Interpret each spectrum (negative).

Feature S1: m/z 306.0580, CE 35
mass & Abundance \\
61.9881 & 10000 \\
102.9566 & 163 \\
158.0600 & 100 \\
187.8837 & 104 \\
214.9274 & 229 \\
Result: The ion is best explained as C9H12N3O9-. Retention time: 2.6 min.

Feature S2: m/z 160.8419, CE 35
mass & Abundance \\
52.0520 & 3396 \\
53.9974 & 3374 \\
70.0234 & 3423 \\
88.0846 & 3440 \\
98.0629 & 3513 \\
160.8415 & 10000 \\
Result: No annotation. Retention time: 3.1 min.

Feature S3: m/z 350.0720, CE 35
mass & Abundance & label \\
61.9879 & 1085 &  \\
133.0150 & 1219 &  \\
146.9656 & 638 &  \\
150.0417 & 10000 & C5H4N5O- \\
231.7640 & 507 &  \\
282.0842 & 9229 & C10H12N5O5- (CHNaO2 lost) \\
Result: Ion formula C11H13N5NaO7-; adduct and structure open. This ion alone may not settle the call. (p = 0.97). Retention time: 3.6 min.

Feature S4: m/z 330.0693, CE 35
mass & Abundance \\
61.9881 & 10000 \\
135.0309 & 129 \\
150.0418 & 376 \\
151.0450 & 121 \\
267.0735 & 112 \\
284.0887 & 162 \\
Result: Level 4: C10H12N5O8-. Retention time: 3.9 min.

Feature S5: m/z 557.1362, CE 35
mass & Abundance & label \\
135.0309 & 6123 & C5H3N4O- \\
267.0733 & 10000 & C10H11N4O5- \\
268.0767 & 243 &  \\
425.0938 & 258 &  \\
557.1359 & 3604 & C20H22N8NaO10- (precursor) \\
Result: Ion formula C20H22N8NaO10-; adduct and structure open. This ion alone may not settle the call. (p = 0.97). Retention time: 3.9 min.

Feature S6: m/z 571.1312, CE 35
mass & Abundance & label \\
135.0309 & 2764 & C5H3N4O- \\
150.0417 & 1154 & C5H4N5O- \\
267.0733 & 10000 & C10H11N4O5- \\
268.0765 & 125 &  \\
282.0842 & 803 & C10H12N5O5- \\
303.0501 & 556 &  \\
530.9823 & 122 &  \\
531.5294 & 113 &  \\
Result: Ion formula C20H24ClN8O10-; adduct and structure open. This ion alone may not settle the call. (p = 0.94). Retention time: 3.9 min.

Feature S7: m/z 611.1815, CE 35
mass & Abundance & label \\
133.0152 & 252 &  \\
150.0418 & 5840 & C5H4N5O- \\
282.0842 & 10000 & C10H12N5O5- \\
283.0877 & 253 &  \\
565.1762 & 113 &  \\
Result: Ion formula C21H27N10O12-; adduct and structure open. This ion alone may not settle the call. (p = 0.97). Retention time: 4.0 min.

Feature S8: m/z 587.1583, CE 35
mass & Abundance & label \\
112.1421 & 554 &  \\
133.0150 & 678 &  \\
150.0417 & 9678 & C5H4N5O- \\
267.0739 & 823 &  \\
282.0842 & 10000 & C10H12N5O5- \\
283.0867 & 946 &  \\
296.1283 & 480 &  \\
343.3683 & 506 &  \\
472.8772 & 532 &  \\
587.1588 & 3948 & C20H24N10NaO10- (precursor) \\
Result: Ion formula C20H24N10NaO10-; adduct and structure open. This ion alone may not settle the call. (p = 0.97). Retention time: 4.0 min.

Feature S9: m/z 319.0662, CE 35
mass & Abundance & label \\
61.9881 & 6489 &  \\
112.9586 & 663 &  \\
135.0310 & 10000 & C5H3N4O- \\
251.0784 & 8247 & C10H11N4O4- (CHNaO2 lost) \\
308.8708 & 703 &  \\
Result: Ion formula C11H12N4NaO6-; adduct and structure open. Class: Purine nucleosides. This ion alone may not settle the call. (p = 0.98). Retention time: 4.1 min.

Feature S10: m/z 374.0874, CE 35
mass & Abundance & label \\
78.9588 & 10000 & O3P- \\
96.9693 & 2620 & H2O4P- \\
143.9266 & 507 &  \\
162.0782 & 1361 & C7H8N5- \\
180.8960 & 518 &  \\
191.8725 & 546 &  \\
193.1227 & 514 &  \\
228.9639 & 536 &  \\
325.7896 & 508 &  \\
374.0868 & 2957 & C12H17N5O7P- (precursor) \\
Result: Ion C12H17N5O7P-, likely [M-H]- of C12H18N5O7P; structure open. Class: Purine nucleotides. (p = 0.97). Retention time: 4.2 min.
Ranked candidates for C12H18N5O7P [M-H]-: CCNc1ncnc2c1ncn2C1OC(COP(=O)(O)O)C(O)C1O (in silico) 14% | CN(C)c1ncnc2c1ncn2C1OC(CO)C(OP(=O)(O)O)C1O 8% | N(6),N(6)-dimethyl-AMP, CN(C)c1ncnc2c1ncn2C1OC(COP(=O)(O)O)C(O)C1O 7% | none of these 71%

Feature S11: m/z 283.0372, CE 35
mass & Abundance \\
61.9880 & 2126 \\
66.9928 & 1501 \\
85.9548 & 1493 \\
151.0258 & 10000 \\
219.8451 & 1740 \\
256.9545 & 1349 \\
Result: Ion formula C9H12N2NaO5S-; adduct and structure open. Class: Carboxylic acids and derivatives. This ion alone may not settle the call. (p = 0.98). Retention time: 4.4 min.

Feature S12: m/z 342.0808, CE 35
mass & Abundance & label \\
71.0134 & 281 &  \\
89.0241 & 5239 & C3H5O3- \\
100.0399 & 386 &  \\
142.0506 & 250 &  \\
154.0504 & 269 &  \\
202.0719 & 309 &  \\
232.0823 & 396 &  \\
274.0932 & 10000 & C11H16NO7- (CHNaO2 lost) \\
275.0961 & 384 &  \\
296.0749 & 675 & C11H15NNaO7- (CH2O2 lost) \\
Result: Ion formula C12H17NNaO9-; adduct and structure open. This ion alone may not settle the call. (p = 0.98). Retention time: 4.4 min.

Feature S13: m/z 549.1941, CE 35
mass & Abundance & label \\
52.0766 & 1410 &  \\
89.0240 & 4385 & C3H5O3- \\
124.1126 & 1603 & C8H14N- \\
191.0522 & 1646 &  \\
271.7492 & 1771 &  \\
274.0930 & 10000 & C11H16NO7- \\
337.4026 & 1527 &  \\
439.4000 & 1685 &  \\
454.5326 & 1616 &  \\
Result: Ion formula C22H33N2O14-; adduct and structure open. This ion alone may not settle the call. (p = 0.93). Retention time: 4.4 min.

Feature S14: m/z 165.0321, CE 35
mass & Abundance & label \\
61.9879 & 241 &  \\
78.9588 & 10000 & O3P- (C5H10O lost) \\
96.1330 & 223 &  \\
96.9596 & 657 &  \\
96.9693 & 3462 & H2O4P- (C5H8 lost) \\
108.9373 & 249 &  \\
126.9122 & 236 &  \\
Result: Ion C5H10O4P-, likely [M-H]- of C5H11O4P; structure open. Class: Organic phosphoric acids and derivatives. (p = 0.98). Retention time: 4.5 min.
Ranked candidates for C5H11O4P [M-H]-: dimethylallyl phosphate, CC(C)=CCOP(=O)(O)O 13% | none of these 87%

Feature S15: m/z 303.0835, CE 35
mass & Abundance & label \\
101.9407 & 579 &  \\
125.0353 & 10000 & C5H5N2O2- \\
145.9305 & 1004 &  \\
213.1006 & 135 &  \\
Result: Ion formula C11H15N2O8-; adduct and structure open. (p = 1.00). Retention time: 4.5 min.

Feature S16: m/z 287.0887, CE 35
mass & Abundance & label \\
83.9126 & 384 &  \\
85.0664 & 454 & C5H9O- \\
88.0399 & 1035 & C3H6NO2- \\
114.8903 & 391 &  \\
134.9143 & 381 &  \\
151.0509 & 750 & C7H7N2O2- \\
158.1539 & 424 &  \\
165.7983 & 407 &  \\
241.0827 & 10000 & C10H13N2O5- (CH2O2 lost) \\
261.2793 & 386 &  \\
Result: Ion formula C11H15N2O7-; adduct and structure open. (p = 1.00). Retention time: 4.6 min.

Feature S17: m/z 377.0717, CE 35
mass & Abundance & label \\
135.0307 & 4609 & C5H3N4O- \\
149.0463 & 3970 & C6H5N4O- \\
177.0417 & 10000 & C7H5N4O2- \\
191.0509 & 990 &  \\
231.0520 & 1334 & C10H7N4O3- \\
309.0836 & 6948 & C12H13N4O6- (CHNaO2 lost) \\
Result: Ion C13H14N4NaO8-, likely [M-H+HCOONa]- of C12H14N4O6; structure open. This ion alone may not settle the call. (p = 0.93). Retention time: 5.2 min.

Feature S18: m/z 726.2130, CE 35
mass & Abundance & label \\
61.9880 & 1334 &  \\
128.0351 & 7217 & C5H6NO3- \\
146.0454 & 3013 & C5H8NO4- \\
164.0351 & 5518 & C8H6NO3- \\
174.0417 & 1803 & C7H4N5O- \\
231.0776 & 1984 & C12H11N2O3- \\
339.0844 & 10000 & C15H11N6O4- \\
450.1172 & 7871 &  \\
708.2029 & 1951 &  \\
726.2122 & 8203 & C30H32N9O13- (precursor) \\
Result: Ion formula C30H32N9O13-; adduct and structure open. Class: Carboxylic acids and derivatives. (p = 0.96). Retention time: 5.6 min.

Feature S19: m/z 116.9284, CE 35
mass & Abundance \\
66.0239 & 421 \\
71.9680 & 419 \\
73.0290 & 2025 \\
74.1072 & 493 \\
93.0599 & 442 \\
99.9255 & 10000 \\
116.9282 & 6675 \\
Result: No confident match or formula. Retention time: 5.8 min.

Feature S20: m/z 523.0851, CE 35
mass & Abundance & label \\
78.9586 & 5142 & O3P- \\
96.9693 & 6353 & H2O4P- \\
138.9798 & 1852 &  \\
160.9617 & 10000 & C2H3NaO5P- \\
220.9838 & 1702 &  \\
398.9870 & 1501 &  \\
400.2687 & 1525 &  \\
406.7844 & 1606 &  \\
455.0987 & 2173 &  \\
477.0800 & 2566 &  \\
Result: Ion formula C18H21N4NaO11P-; adduct and structure open. Class: Pteridines and derivatives. This ion alone may not settle the call. (p = 0.96). Retention time: 6.7 min.

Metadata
Sample origin: Vibrio cholerae
MS platform: Thermo Fusion Orbitrap
Strain: N16961 background
Method: rp neg
Material: bacterial cells
Run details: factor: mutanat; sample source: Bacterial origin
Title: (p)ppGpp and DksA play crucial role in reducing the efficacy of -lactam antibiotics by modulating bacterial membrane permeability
